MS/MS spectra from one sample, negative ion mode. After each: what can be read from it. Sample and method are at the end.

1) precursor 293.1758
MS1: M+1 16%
221.1547   100.0 <C14H21O2->, 236.1055   58.8 <C13H16O4-•>, 220.1469   41.9 <C14H20O2-•>, 192.1153   4.2
-> Formula only (level 4): ion C17H25O4-; adduct uncertain. Retention time: 6.3 min. CE 30.

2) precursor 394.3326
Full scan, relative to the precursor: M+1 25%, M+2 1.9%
130.0873   100.0 <C6H12NO2->, 394.3327   32.8 <C24H44NO3- (precursor)>, 350.3425   7.5 <C23H44NO->, 145.9414   6.2
-> Ion C24H44NO3-, likely [M-H]- of C24H45NO3; structure open. Class: Carboxylic acids and derivatives. Retention time: 7.0 min. CE 30.

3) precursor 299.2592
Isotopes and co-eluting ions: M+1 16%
253.2539   100.0 <C17H33O->, 299.2592   83.9 <C18H35O3- (precursor)>, 94.9247   7.3, 281.2495   4.1 <C18H33O2->
-> Ion formula C18H35O3-; adduct and structure open. Class: Fatty Acyls. Retention time: 6.8 min. CE 30.

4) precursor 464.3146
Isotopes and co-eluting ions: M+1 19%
464.3157   100.0 <C23H47NO6P- (precursor)>, 196.0380   62.6 <C5H11NO5P->, 267.2695   31.0 <C18H35O->, 140.0117   29.8 <C2H7NO4P->, 78.9589   13.1 <O3P->
403.2621   8.7 <C21H40O5P->, 191.9463   6.7, 278.7461   3.3, 315.2029   2.9, 322.3932   2.8
208.8890   2.7, 158.9767   2.7, 134.9870   2.6, 409.9585   2.5
-> Ion formula C23H47NO6P-; adduct and structure open. Retention time: 6.2 min. CE 30.

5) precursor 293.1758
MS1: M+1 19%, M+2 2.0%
221.1548   100.0 <C14H21O2->, 236.1055   64.6 <C13H16O4-•>, 220.1469   45.6 <C14H20O2-•>, 192.1154   4.7
-> Formula only (level 4): ion C17H25O4-; adduct uncertain. Retention time: 6.4 min. CE 30.

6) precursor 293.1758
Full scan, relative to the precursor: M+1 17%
221.1548   100.0 <C14H21O2->, 236.1054   64.7 <C13H16O4-•>, 220.1469   40.4 <C14H20O2-•>, 192.1155   5.2
-> The ion is best explained as C17H25O4-. Retention time: 6.5 min. CE 30.

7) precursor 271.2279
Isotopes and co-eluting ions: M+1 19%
225.2225   100.0 <C15H29O->, 271.2285   81.6 <C16H31O3- (precursor)>, 126.9050   25.7, 100.9334   20.7, 79.9478   16.1
172.1218   14.2, 132.8557   13.0
-> Ion formula C16H31O3-; adduct and structure open. Retention time: 6.3 min. CE 30.

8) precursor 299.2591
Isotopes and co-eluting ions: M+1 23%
253.2538   100.0 <C17H33O->, 299.2592   85.7 <C18H35O3- (precursor)>, 94.9247   7.4, 196.9936   4.9
-> Ion formula C18H35O3-; adduct and structure open. Class: Fatty Acyls. Retention time: 7.0 min. CE 30.

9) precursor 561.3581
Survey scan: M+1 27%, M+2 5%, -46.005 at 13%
277.1228   100.0, 217.1196   14.1 <C9H17N2O4->, 255.2331   12.8 <C16H31O2->, 146.0818   10.3 <C6H12NO3->, 130.0328   7.4 <C5H8NOS->
128.0714   4.2 <C6H10NO2->
-> Ion formula C28H53N2O7S-; adduct and structure open. Retention time: 6.5 min. CE 30.

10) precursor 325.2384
279.2330   100.0 <C18H31O2->, 148.8347   13.2, 148.8461   5.8, 148.8222   5.5
-> Ion formula C19H33O4-; adduct and structure open. Class: Fatty Acyls. Retention time: 6.3 min. CE 30.

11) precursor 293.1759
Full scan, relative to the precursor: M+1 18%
221.1547   100.0 <C14H21O2->, 236.1054   62.2 <C13H16O4-•>, 220.1469   42.4 <C14H20O2-•>, 192.1154   4.4
-> Formula only (level 4): ion C17H25O4-; adduct uncertain. Retention time: 7.0 min. CE 30.

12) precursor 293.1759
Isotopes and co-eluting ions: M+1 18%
221.1547   100.0 <C14H21O2->, 236.1054   64.6 <C13H16O4-•>, 220.1469   44.0 <C14H20O2-•>, 192.1153   4.5
-> The ion is best explained as C17H25O4-. Retention time: 6.8 min. CE 30.

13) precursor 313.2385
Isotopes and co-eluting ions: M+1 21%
313.2385   100.0 <C18H33O4- (precursor)>, 201.1133   43.0 <C10H17O4->, 183.1392   37.8 <C11H19O2->, 255.2333   34.1 <C16H31O2->, 75.0084   19.1 <C2H3O3->
295.2277   16.4 <C18H31O3->, 277.2168   11.0 <C18H29O2->, 171.1023   10.9 <C9H15O3->, 129.0918   10.7 <C7H13O2->, 176.9004   8.8
251.2391   8.4 <C17H31O->, 258.7178   7.8, 225.0967   7.7, 99.0809   7.5 <C6H11O->, 93.0718   7.1 <C7H9->
275.7231   6.8
-> Ion formula C18H33O4-; adduct and structure open. Class: Fatty Acyls. Retention time: 6.2 min. CE 30.

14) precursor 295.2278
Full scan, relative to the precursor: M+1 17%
295.2284   100.0 <C18H31O3- (precursor)>, 277.2187   37.3 <C18H29O2->, 158.9786   16.7, 130.9837   15.6, 251.2027   12.7 <C16H27O2->
171.1031   12.3 <C9H15O3->, 128.1586   8.2, 247.1892   8.2, 100.0256   7.4
-> Ion formula C18H31O3-; adduct and structure open. Class: Fatty Acyls. Retention time: 6.8 min. CE 30.

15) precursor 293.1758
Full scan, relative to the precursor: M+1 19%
221.1548   100.0 <C14H21O2->, 236.1055   68.8 <C13H16O4-•>, 220.1469   48.2 <C14H20O2-•>, 89.0240   6.3 <C3H5O3->, 192.1155   4.3
-> Level 4: C17H25O4-. Retention time: 6.7 min. CE 30.

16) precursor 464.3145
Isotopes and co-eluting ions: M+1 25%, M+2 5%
464.3156   100.0 <C23H47NO6P- (precursor)>, 196.0383   57.9 <C5H11NO5P->, 267.2689   28.7 <C18H35O->, 140.0117   27.5 <C2H7NO4P->, 78.9587   10.3 <O3P->
191.9463   9.9, 403.2606   9.1 <C21H40O5P->, 323.2647   6.9, 357.3932   6.5
-> Ion formula C23H47NO6P-; adduct and structure open. Class: Glycerophospholipids. Retention time: 6.3 min. CE 30.

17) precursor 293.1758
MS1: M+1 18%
221.1546   100.0 <C14H21O2->, 236.1054   65.4 <C13H16O4-•>, 220.1468   38.8 <C14H20O2-•>, 89.0241   7.1 <C3H5O3->, 192.1152   4.4
-> Precursor ion composition C17H25O4-; no structure assigned. Retention time: 6.6 min. CE 30.

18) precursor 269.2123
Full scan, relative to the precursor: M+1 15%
269.2126   100.0 <C16H29O3- (precursor)>, 225.2221   34.8 <C15H29O->, 207.2497   21.9, 251.2009   21.8 <C16H27O2->, 89.1002   19.8
-> Ion formula C16H29O3-; adduct and structure open. Retention time: 6.7 min. CE 30.

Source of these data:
Organism: Helicoverpa armigera
Instrument: Thermo Fusion Tribrid Orbitrap
Preparation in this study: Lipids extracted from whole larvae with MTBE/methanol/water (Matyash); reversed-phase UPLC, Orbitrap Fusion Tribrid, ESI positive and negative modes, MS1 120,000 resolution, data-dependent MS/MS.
This injection: method: negative mode; material: whole larvae; treatment: artificial diet with rCanPI-7 protease inhibitor; time: mid response (12-24 h); medium: artificial diet
Dataset: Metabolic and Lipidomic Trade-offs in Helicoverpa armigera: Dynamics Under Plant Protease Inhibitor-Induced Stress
